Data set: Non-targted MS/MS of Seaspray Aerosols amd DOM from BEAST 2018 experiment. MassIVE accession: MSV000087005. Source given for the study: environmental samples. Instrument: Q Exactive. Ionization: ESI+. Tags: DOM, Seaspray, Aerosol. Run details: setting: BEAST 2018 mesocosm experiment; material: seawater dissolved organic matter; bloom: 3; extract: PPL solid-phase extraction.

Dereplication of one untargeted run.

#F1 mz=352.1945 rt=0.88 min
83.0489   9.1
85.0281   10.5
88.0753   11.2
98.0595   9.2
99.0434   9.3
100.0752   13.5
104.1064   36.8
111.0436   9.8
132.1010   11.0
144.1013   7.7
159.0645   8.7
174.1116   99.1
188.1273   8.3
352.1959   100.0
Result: The ion is C15H30NO8+.
Fragment ions: m/z 83.0489 C5H7O+ | m/z 85.0281 C4H5O2+ | m/z 88.0753 C4H10NO+ | m/z 98.0595 C5H8NO+ | m/z 99.0434 C5H7O2+ | m/z 100.0752 C5H10NO+ | m/z 104.1064 C5H14NO+ | m/z 111.0436 C6H7O2+ | m/z 132.1010 C6H14NO2+ | m/z 144.1013 C7H14NO2+ | m/z 159.0645 C7H11O4+ | m/z 174.1116 C8H16NO3+ | m/z 188.1273 C9H18NO3+ | m/z 352.1959 C15H30NO8+ precursor

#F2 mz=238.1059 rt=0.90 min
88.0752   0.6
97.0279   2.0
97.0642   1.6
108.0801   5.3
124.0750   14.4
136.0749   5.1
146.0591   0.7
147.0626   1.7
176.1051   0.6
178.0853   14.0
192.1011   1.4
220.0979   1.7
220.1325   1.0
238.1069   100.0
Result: The ion is C12H16NO4+.
Fragment ions: m/z 88.0752 C4H10NO+ | m/z 97.0279 C5H5O2+ | m/z 97.0642 C6H9O+ | m/z 108.0801 C7H10N+ | m/z 124.0750 C7H10NO+ | m/z 136.0749 C8H10NO+ | m/z 146.0591 C9H8NO+ loss of C3H8O3 | m/z 176.1051 C11H14NO+ loss of CH2O3 | m/z 178.0853 C10H12NO2+ loss of C2H4O2 | m/z 192.1011 C11H14NO2+ loss of CH2O2 | m/z 238.1069 C12H16NO4+ precursor

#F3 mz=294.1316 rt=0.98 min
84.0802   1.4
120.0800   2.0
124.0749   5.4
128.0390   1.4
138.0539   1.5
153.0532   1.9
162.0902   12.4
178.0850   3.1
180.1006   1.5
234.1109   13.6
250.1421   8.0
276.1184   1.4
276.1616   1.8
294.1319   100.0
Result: The ion is C15H20NO5+.
Fragment ions: m/z 84.0802 C5H10N+ | m/z 120.0800 C8H10N+ | m/z 124.0749 C7H10NO+ | m/z 138.0539 C7H8NO2+ | m/z 153.0532 C8H9O3+ | m/z 162.0902 C10H12NO+ | m/z 178.0850 C10H12NO2+ | m/z 180.1006 C10H14NO2+ | m/z 234.1109 C13H16NO3+ loss of C2H4O2 | m/z 250.1421 C14H20NO3+ loss of CO2 | m/z 294.1319 C15H20NO5+ precursor

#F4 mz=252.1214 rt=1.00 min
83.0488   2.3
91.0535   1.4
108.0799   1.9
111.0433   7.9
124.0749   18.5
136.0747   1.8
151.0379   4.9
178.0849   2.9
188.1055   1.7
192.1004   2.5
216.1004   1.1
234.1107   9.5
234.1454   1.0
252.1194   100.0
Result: No annotation.

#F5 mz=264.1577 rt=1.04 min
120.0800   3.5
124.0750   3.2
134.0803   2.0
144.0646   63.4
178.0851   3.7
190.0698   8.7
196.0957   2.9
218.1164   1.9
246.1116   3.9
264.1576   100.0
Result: The ion is C15H22NO3+.
Fragment ions: m/z 120.0800 C8H10N+ | m/z 124.0750 C7H10NO+ | m/z 144.0646 C6H10NO3+ | m/z 178.0851 C10H12NO2+ loss of C5H10O | m/z 196.0957 C10H14NO3+ loss of C5H8 | m/z 264.1576 C15H22NO3+ precursor

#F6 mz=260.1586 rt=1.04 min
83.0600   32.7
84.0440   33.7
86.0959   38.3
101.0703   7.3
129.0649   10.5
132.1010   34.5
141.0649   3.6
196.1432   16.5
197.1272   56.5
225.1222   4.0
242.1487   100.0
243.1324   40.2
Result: C11H22N3O4+; most likely C11H21N3O4 as [M+H]+. No structure assigned. Likely class: Carboxylic acids and derivatives.
Candidates for C11H21N3O4 [M+H]+, with the chance of each: Gln-Ile, CCC(C)C(NC(=O)C(N)CCC(N)=O)C(=O)O: 0.10 | Gln-Leu, CC(C)CC(NC(=O)C(N)CCC(N)=O)C(=O)O: 0.06 | something else: 0.84
Fragment ions: m/z 83.0600 C4H7N2+ | m/z 84.0440 C4H6NO+ | m/z 86.0959 C5H12N+ | m/z 101.0703 C4H9N2O+ | m/z 129.0649 C5H9N2O2+ | m/z 132.1010 C6H14NO2+ | m/z 196.1432 C10H18N3O+ loss of CH2O2 + H2O | m/z 197.1272 C10H17N2O2+ loss of CH5NO2 | m/z 242.1487 C11H20N3O3+ loss of H2O | m/z 243.1324 C11H19N2O4+ loss of NH3

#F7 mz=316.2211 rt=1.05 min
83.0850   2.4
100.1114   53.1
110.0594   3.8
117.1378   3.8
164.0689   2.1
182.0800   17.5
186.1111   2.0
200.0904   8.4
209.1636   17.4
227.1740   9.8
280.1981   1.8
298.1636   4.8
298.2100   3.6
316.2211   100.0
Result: Tentative composition C15H30N3O4+.
Fragment ions: m/z 83.0850 C6H11+ | m/z 100.1114 C6H14N+ | m/z 110.0594 C6H8NO+ | m/z 117.1378 C6H17N2+ | m/z 200.0904 C9H14NO4+ | m/z 209.1636 C12H21N2O+ | m/z 227.1740 C12H23N2O2+ loss of C3H7NO2 | m/z 298.2100 C15H28N3O3+ loss of H2O | m/z 316.2211 C15H30N3O4+ precursor

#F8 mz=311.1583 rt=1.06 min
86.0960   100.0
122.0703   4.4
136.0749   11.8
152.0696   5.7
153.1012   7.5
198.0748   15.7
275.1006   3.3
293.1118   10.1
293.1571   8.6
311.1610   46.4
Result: C15H23N2O5+; most likely C15H22N2O5 as [M+H]+. No structure assigned. Likely class: Carboxylic acids and derivatives.
Candidates for C15H22N2O5 [M+H]+, with the chance of each: CC(C)CC(N)C(=O)NC(Cc1ccc(O)c(O)c1)C(=O)O: 0.12 | CCC(C)C(N)C(=O)NC(Cc1ccc(O)c(O)c1)C(=O)O (in silico): 0.05 | something else: 0.83
Fragment ions: m/z 86.0960 C5H12N+ | m/z 136.0749 C8H10NO+ | m/z 152.0696 C8H10NO2+ | m/z 153.1012 C8H13N2O+ | m/z 198.0748 C9H12NO4+ | m/z 311.1610 C15H23N2O5+ precursor

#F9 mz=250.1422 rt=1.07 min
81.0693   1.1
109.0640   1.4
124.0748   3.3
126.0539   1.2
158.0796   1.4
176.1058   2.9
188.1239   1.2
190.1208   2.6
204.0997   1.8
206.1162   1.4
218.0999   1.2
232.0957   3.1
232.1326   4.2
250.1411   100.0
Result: The ion is C14H20NO3+.
Fragment ions: m/z 81.0693 C6H9+ | m/z 109.0640 C7H9O+ | m/z 124.0748 C7H10NO+ | m/z 126.0539 C6H8NO2+ | m/z 158.0796 C7H12NO3+ loss of C7H8 | m/z 176.1058 C11H14NO+ loss of C3H6O2 | m/z 190.1208 C12H16NO+ loss of C2H4O2 | m/z 204.0997 C12H14NO2+ loss of C2H6O | m/z 206.1162 C12H16NO2+ loss of C2H4O | m/z 232.1326 C14H18NO2+ loss of H2O | m/z 250.1411 C14H20NO3+ precursor

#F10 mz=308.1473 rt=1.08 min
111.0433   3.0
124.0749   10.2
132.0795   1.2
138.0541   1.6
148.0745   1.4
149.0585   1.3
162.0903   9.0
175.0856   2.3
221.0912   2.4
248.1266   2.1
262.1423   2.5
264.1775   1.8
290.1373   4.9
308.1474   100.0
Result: The ion is C16H22NO5+.
Fragment ions: m/z 111.0433 C6H7O2+ | m/z 124.0749 C7H10NO+ | m/z 132.0795 C9H10N+ | m/z 138.0541 C7H8NO2+ | m/z 148.0745 C9H10NO+ | m/z 149.0585 C9H9O2+ | m/z 162.0903 C10H12NO+ | m/z 248.1266 C14H18NO3+ loss of C2H4O2 | m/z 262.1423 C15H20NO3+ loss of CH2O2 | m/z 290.1373 C16H20NO4+ loss of H2O | m/z 308.1474 C16H22NO5+ precursor

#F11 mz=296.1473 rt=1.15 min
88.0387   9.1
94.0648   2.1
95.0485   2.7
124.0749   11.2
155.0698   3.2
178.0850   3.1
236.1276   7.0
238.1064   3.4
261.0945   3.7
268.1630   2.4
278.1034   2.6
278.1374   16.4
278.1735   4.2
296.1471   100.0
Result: The ion is C15H22NO5+.
Fragment ions: m/z 88.0387 C3H6NO2+ | m/z 94.0648 C6H8N+ | m/z 95.0485 C6H7O+ | m/z 124.0749 C7H10NO+ | m/z 155.0698 C8H11O3+ | m/z 178.0850 C10H12NO2+ | m/z 238.1064 C12H16NO4+ loss of C3H6O | m/z 278.1374 C15H20NO4+ loss of H2O | m/z 296.1471 C15H22NO5+ precursor

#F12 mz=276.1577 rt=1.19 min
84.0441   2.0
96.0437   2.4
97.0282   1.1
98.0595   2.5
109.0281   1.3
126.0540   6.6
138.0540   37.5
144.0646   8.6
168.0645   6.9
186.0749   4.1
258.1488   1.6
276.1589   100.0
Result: The ion is C16H22NO3+.
Fragment ions: m/z 84.0441 C4H6NO+ | m/z 96.0437 C5H6NO+ | m/z 98.0595 C5H8NO+ | m/z 126.0540 C6H8NO2+ | m/z 138.0540 C7H8NO2+ | m/z 144.0646 C6H10NO3+ | m/z 168.0645 C8H10NO3+ | m/z 276.1589 C16H22NO3+ precursor

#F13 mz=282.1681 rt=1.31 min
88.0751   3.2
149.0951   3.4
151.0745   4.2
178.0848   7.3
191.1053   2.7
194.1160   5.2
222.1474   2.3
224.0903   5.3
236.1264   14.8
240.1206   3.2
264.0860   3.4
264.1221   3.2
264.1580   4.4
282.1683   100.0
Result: The ion is C15H24NO4+.
Fragment ions: m/z 88.0751 C4H10NO+ | m/z 149.0951 C10H13O+ | m/z 151.0745 C9H11O2+ | m/z 178.0848 C10H12NO2+ | m/z 191.1053 C12H15O2+ loss of C3H9NO2 | m/z 194.1160 C11H16NO2+ loss of C4H8O2 | m/z 222.1474 C13H20NO2+ loss of C2H4O2 | m/z 224.0903 C11H14NO4+ loss of C4H10 | m/z 236.1264 C13H18NO3+ loss of C2H6O | m/z 240.1206 C12H18NO4+ loss of C3H6 | m/z 264.1580 C15H22NO3+ loss of H2O | m/z 282.1683 C15H24NO4+ precursor

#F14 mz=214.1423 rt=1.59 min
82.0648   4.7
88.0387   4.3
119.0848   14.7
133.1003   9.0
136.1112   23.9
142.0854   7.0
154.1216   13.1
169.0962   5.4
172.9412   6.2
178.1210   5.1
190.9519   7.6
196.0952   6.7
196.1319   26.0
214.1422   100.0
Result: The ion is C11H20NO3+.
Fragment ions: m/z 82.0648 C5H8N+ | m/z 88.0387 C3H6NO2+ | m/z 119.0848 C9H11+ loss of C2H9NO3 | m/z 133.1003 C10H13+ loss of CH7NO3 | m/z 136.1112 C9H14N+ loss of C2H6O3 | m/z 142.0854 C7H12NO2+ loss of C4H8O | m/z 154.1216 C9H16NO+ loss of C2H4O2 | m/z 178.1210 C11H16NO+ loss of 2 H2O | m/z 196.1319 C11H18NO2+ loss of H2O | m/z 214.1422 C11H20NO3+ precursor

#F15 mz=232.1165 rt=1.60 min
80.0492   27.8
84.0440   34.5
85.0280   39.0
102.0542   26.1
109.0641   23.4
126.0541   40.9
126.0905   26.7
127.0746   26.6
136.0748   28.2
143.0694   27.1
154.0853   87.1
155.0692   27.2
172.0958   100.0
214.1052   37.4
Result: C10H18NO5+; most likely C10H17NO5 as [M+H]+. No structure assigned.
Fragment ions: m/z 80.0492 C5H6N+ | m/z 84.0440 C4H6NO+ | m/z 85.0280 C4H5O2+ | m/z 102.0542 C4H8NO2+ | m/z 109.0641 C7H9O+ | m/z 126.0541 C6H8NO2+ | m/z 126.0905 C7H12NO+ | m/z 127.0746 C7H11O2+ | m/z 136.0748 C8H10NO+ loss of C2H8O4 | m/z 143.0694 C7H11O3+ loss of C3H7NO2 | m/z 154.0853 C8H12NO2+ loss of C2H6O3 | m/z 155.0692 C8H11O3+ loss of C2H7NO2 | m/z 172.0958 C8H14NO3+ loss of C2H4O2 | m/z 214.1052 C10H16NO4+ loss of H2O

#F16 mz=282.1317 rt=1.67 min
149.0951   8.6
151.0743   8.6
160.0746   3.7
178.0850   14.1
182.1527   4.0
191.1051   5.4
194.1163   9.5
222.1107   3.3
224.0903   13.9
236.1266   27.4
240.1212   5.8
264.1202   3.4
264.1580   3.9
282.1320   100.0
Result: C14H20NO5+; most likely C14H19NO5 as [M+H]+. No structure assigned. Likely class: Carboxylic acids and derivatives.
Candidates for C14H19NO5 [M+H]+, with the chance of each: CC(=O)C=CC=C(C)C1CNC(C(=O)O)C1CC(=O)O (in silico): 0.22 | something else: 0.78
Fragment ions: m/z 149.0951 C10H13O+ | m/z 151.0743 C9H11O2+ | m/z 160.0746 C10H10NO+ | m/z 178.0850 C10H12NO2+ | m/z 182.1527 C11H20NO+ loss of C3O4 | m/z 191.1051 C12H15O2+ loss of C2H5NO3 | m/z 194.1163 C11H16NO2+ loss of C3H4O3 | m/z 222.1107 C12H16NO3+ loss of C2H4O2 | m/z 224.0903 C11H14NO4+ loss of C3H6O | m/z 236.1266 C13H18NO3+ loss of CH2O2 | m/z 240.1212 C12H18NO4+ loss of C2H2O | m/z 282.1320 C14H20NO5+ precursor

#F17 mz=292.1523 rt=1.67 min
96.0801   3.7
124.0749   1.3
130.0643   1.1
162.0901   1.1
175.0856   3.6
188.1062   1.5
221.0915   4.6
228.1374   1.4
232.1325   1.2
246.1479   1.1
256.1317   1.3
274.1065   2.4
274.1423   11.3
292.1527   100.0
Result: The ion is C16H22NO4+.
Fragment ions: m/z 96.0801 C6H10N+ | m/z 124.0749 C7H10NO+ | m/z 130.0643 C9H8N+ | m/z 162.0901 C10H12NO+ | m/z 188.1062 C12H14NO+ | m/z 228.1374 C15H18NO+ loss of CH2O2 + H2O | m/z 232.1325 C14H18NO2+ loss of C2H4O2 | m/z 246.1479 C15H20NO2+ loss of CH2O2 | m/z 256.1317 C16H18NO2+ loss of 2 H2O | m/z 274.1423 C16H20NO3+ loss of H2O | m/z 292.1527 C16H22NO4+ precursor

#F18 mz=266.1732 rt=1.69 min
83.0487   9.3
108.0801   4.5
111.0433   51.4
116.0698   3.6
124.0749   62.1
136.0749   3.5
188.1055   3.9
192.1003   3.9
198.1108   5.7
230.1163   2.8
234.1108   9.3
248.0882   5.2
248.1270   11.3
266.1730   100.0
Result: The ion is C15H24NO3+.
Fragment ions: m/z 83.0487 C5H7O+ | m/z 108.0801 C7H10N+ | m/z 111.0433 C6H7O2+ | m/z 116.0698 C5H10NO2+ | m/z 124.0749 C7H10NO+ | m/z 136.0749 C8H10NO+ | m/z 188.1055 C12H14NO+ loss of C3H10O2 | m/z 192.1003 C11H14NO2+ loss of C4H10O | m/z 198.1108 C10H16NO3+ loss of C5H8 | m/z 266.1730 C15H24NO3+ precursor

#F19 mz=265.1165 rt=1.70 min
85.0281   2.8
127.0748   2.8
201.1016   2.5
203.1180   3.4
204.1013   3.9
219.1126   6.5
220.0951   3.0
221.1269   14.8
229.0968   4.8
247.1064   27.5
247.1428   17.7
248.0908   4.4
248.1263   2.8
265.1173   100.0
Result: The ion is C13H17N2O4+.
Fragment ions: m/z 85.0281 C4H5O2+ | m/z 127.0748 C7H11O2+ | m/z 201.1016 C12H13N2O+ loss of CH2O2 + H2O | m/z 204.1013 C12H14NO2+ loss of CH3NO2 | m/z 220.0951 C12H14NO3+ loss of CH3NO | m/z 221.1269 C12H17N2O2+ loss of CO2 | m/z 247.1064 C13H15N2O3+ loss of H2O | m/z 248.0908 C13H14NO4+ loss of NH3 | m/z 265.1173 C13H17N2O4+ precursor

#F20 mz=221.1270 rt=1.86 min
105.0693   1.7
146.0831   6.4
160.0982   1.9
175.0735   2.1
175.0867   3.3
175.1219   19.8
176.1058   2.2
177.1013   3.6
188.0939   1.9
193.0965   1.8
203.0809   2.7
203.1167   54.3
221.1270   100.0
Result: C12H17N2O2+; most likely C12H16N2O2 as [M+H]+. No structure assigned.
Fragment ions: m/z 146.0831 C9H10N2+• | m/z 175.1219 C11H15N2+ loss of CH2O2 | m/z 176.1058 C11H14NO+ loss of CH3NO | m/z 177.1013 C10H13N2O+ loss of C2H4O | m/z 203.1167 C12H15N2O+ loss of H2O | m/z 221.1270 C12H17N2O2+ precursor

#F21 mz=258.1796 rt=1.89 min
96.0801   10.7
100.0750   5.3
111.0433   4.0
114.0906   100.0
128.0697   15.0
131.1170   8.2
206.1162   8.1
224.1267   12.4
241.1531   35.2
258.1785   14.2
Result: C12H24N3O3+; most likely C12H23N3O3 as [M+H]+. No structure assigned. Likely class: Fatty Acyls.
Candidates for C12H23N3O3 [M+H]+, with the chance of each: NC(=O)CCCCCNC(=O)CCCCC(N)=O (in silico): 0.18 | something else: 0.82
Fragment ions: m/z 96.0801 C6H10N+ | m/z 100.0750 C5H10NO+ | m/z 114.0906 C6H12NO+ | m/z 128.0697 C6H10NO2+ | m/z 131.1170 C6H15N2O+ | m/z 241.1531 C12H21N2O3+ loss of NH3 | m/z 258.1785 C12H24N3O3+ precursor

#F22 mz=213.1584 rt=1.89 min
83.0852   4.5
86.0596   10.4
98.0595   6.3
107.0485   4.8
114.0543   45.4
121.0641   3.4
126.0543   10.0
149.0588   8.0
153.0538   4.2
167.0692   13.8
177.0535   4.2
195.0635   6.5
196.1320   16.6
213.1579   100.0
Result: The ion is C11H21N2O2+.
Fragment ions: m/z 83.0852 C6H11+ | m/z 86.0596 C4H8NO+ | m/z 98.0595 C5H8NO+ | m/z 107.0485 C7H7O+ | m/z 114.0543 C5H8NO2+ loss of C6H13N | m/z 121.0641 C8H9O+ loss of C3H12N2O | m/z 126.0543 C6H8NO2+ loss of C5H13N | m/z 196.1320 C11H18NO2+ loss of NH3 | m/z 213.1579 C11H21N2O2+ precursor

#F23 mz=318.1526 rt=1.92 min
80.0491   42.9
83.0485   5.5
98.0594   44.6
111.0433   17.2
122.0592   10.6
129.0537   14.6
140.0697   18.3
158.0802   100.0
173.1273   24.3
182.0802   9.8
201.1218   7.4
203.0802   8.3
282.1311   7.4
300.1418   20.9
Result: The ion is C14H24NO7+.
Fragment ions: m/z 80.0491 C5H6N+ | m/z 83.0485 C5H7O+ | m/z 98.0594 C5H8NO+ | m/z 111.0433 C6H7O2+ | m/z 122.0592 C7H8NO+ | m/z 129.0537 C6H9O3+ | m/z 140.0697 C7H10NO2+ | m/z 158.0802 C7H12NO3+ | m/z 182.0802 C9H12NO3+ | m/z 282.1311 C14H20NO5+ loss of 2 H2O | m/z 300.1418 C14H22NO6+ loss of H2O

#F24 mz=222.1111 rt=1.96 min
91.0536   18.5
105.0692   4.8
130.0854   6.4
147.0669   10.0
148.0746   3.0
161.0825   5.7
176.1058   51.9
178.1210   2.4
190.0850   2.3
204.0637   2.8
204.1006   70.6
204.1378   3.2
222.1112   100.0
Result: The ion is C12H16NO3+.
Fragment ions: m/z 91.0536 C7H7+ | m/z 105.0692 C8H9+ | m/z 130.0854 C6H12NO2+ loss of C6H4O | m/z 147.0669 C9H9NO+• | m/z 148.0746 C9H10NO+ loss of C3H6O2 | m/z 176.1058 C11H14NO+ loss of CH2O2 | m/z 204.1006 C12H14NO2+ loss of H2O | m/z 222.1112 C12H16NO3+ precursor

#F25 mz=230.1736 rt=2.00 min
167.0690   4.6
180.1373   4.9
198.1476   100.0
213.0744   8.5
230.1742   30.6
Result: The ion is C12H24NO3+.
Fragment ions: m/z 180.1373 C11H18NO+ loss of CH6O2 | m/z 198.1476 C11H20NO2+ loss of CH4O | m/z 230.1742 C12H24NO3+ precursor

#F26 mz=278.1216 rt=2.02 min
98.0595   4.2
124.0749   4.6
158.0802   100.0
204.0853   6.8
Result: C11H20NO7+; most likely C11H19NO7 as [M+H]+. No structure assigned. Likely class: Carboxylic acids and derivatives.
Fragment ions: m/z 98.0595 C5H8NO+ | m/z 124.0749 C7H10NO+ | m/z 158.0802 C7H12NO3+ | m/z 204.0853 C8H14NO5+ loss of C3H6O2

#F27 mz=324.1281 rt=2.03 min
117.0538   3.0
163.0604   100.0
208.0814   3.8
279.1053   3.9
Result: C13H18N5O5+; most likely C13H17N5O5 as [M+H]+. No structure assigned. Likely class: Purine nucleosides.
Fragment ions: m/z 163.0604 C7H7N4O+

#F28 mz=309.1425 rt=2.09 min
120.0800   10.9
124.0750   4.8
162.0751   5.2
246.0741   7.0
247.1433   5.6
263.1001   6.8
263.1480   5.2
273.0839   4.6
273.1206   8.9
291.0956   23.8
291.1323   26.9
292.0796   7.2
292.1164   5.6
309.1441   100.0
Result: The ion is C15H21N2O5+.
Fragment ions: m/z 120.0800 C8H10N+ | m/z 124.0750 C7H10NO+ | m/z 162.0751 C6H12NO4+ | m/z 246.0741 C13H12NO4+ loss of C2H9NO | m/z 247.1433 C14H19N2O2+ loss of CH2O3 | m/z 263.1001 C13H15N2O4+ loss of C2H6O | m/z 273.1206 C15H17N2O3+ loss of 2 H2O | m/z 291.1323 C15H19N2O4+ loss of H2O | m/z 292.1164 C15H18NO5+ loss of NH3 | m/z 309.1441 C15H21N2O5+ precursor

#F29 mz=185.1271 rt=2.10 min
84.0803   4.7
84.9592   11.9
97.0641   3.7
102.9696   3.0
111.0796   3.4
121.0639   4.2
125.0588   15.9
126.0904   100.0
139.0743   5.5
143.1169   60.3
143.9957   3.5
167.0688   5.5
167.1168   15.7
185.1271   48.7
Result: The ion is C9H17N2O2+.
Fragment ions: m/z 84.0803 C5H10N+ | m/z 121.0639 C8H9O+ loss of CH8N2O | m/z 125.0588 C7H9O2+ loss of C2H8N2 | m/z 126.0904 C7H12NO+ loss of C2H5NO | m/z 139.0743 C8H11O2+ loss of CH6N2 | m/z 143.1169 C7H15N2O+ loss of C2H2O | m/z 167.1168 C9H15N2O+ loss of H2O | m/z 185.1271 C9H17N2O2+ precursor

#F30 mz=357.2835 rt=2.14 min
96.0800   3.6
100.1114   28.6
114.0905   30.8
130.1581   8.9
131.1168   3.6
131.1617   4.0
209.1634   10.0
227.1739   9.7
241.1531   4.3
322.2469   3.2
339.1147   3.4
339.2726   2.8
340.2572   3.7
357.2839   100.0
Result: C18H37N4O3+; most likely C18H36N4O3 as [M+H]+. No structure assigned.
Fragment ions: m/z 96.0800 C6H10N+ | m/z 100.1114 C6H14N+ | m/z 114.0905 C6H12NO+ | m/z 130.1581 C8H20N+ | m/z 131.1168 C6H15N2O+ | m/z 209.1634 C12H21N2O+ | m/z 227.1739 C12H23N2O2+ | m/z 241.1531 C12H21N2O3+ | m/z 322.2469 C18H32N3O2+ loss of H2O + NH3 | m/z 339.2726 C18H35N4O2+ loss of H2O | m/z 340.2572 C18H34N3O3+ loss of NH3 | m/z 357.2839 C18H37N4O3+ precursor

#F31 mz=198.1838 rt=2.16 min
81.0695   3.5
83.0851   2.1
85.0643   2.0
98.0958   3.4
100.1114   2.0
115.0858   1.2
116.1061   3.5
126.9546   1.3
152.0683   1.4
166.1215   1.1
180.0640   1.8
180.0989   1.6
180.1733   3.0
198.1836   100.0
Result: C12H24NO+; most likely C12H23NO as [M+H]+. No structure assigned.
Fragment ions: m/z 81.0695 C6H9+ | m/z 83.0851 C6H11+ | m/z 85.0643 C5H9O+ | m/z 98.0958 C6H12N+ | m/z 100.1114 C6H14N+ loss of C6H10O | m/z 116.1061 C6H14NO+ loss of C6H10 | m/z 180.1733 C12H22N+ loss of H2O | m/z 198.1836 C12H24NO+ precursor

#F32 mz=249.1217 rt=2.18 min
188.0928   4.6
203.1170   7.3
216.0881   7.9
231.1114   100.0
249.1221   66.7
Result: C13H17N2O3+; most likely C13H16N2O3 as [M+H]+. No structure assigned.
Candidates for C13H16N2O3 [M+H]+, with the chance of each: Cc1c(N)c(O)c2c(C)c3n(c2c1O)CCC3O: 0.05 | Cc1c(CO)c2c(n1C)C(=O)C=C(N(C)C)C2=O: 0.05 | CC1=C(N2CC2)C(=O)C(CCO)=C(N2CC2)C1=O: 0.03 | something else: 0.87
Fragment ions: m/z 203.1170 C12H15N2O+ loss of CH2O2 | m/z 231.1114 C13H15N2O2+ loss of H2O | m/z 249.1221 C13H17N2O3+ precursor

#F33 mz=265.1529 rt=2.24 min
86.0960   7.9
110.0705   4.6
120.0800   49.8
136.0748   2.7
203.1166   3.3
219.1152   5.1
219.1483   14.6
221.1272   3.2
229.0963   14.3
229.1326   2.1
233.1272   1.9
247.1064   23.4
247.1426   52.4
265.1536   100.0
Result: C14H21N2O3+; most likely C14H20N2O3 as [M+H]+. No structure assigned. Likely class: Carboxylic acids and derivatives.
Fragment ions: m/z 86.0960 C5H12N+ | m/z 120.0800 C8H10N+ | m/z 136.0748 C8H10NO+ | m/z 203.1166 C12H15N2O+ loss of C2H6O2 | m/z 219.1483 C13H19N2O+ loss of CH2O2 | m/z 221.1272 C12H17N2O2+ loss of C2H4O | m/z 247.1426 C14H19N2O2+ loss of H2O | m/z 265.1536 C14H21N2O3+ precursor
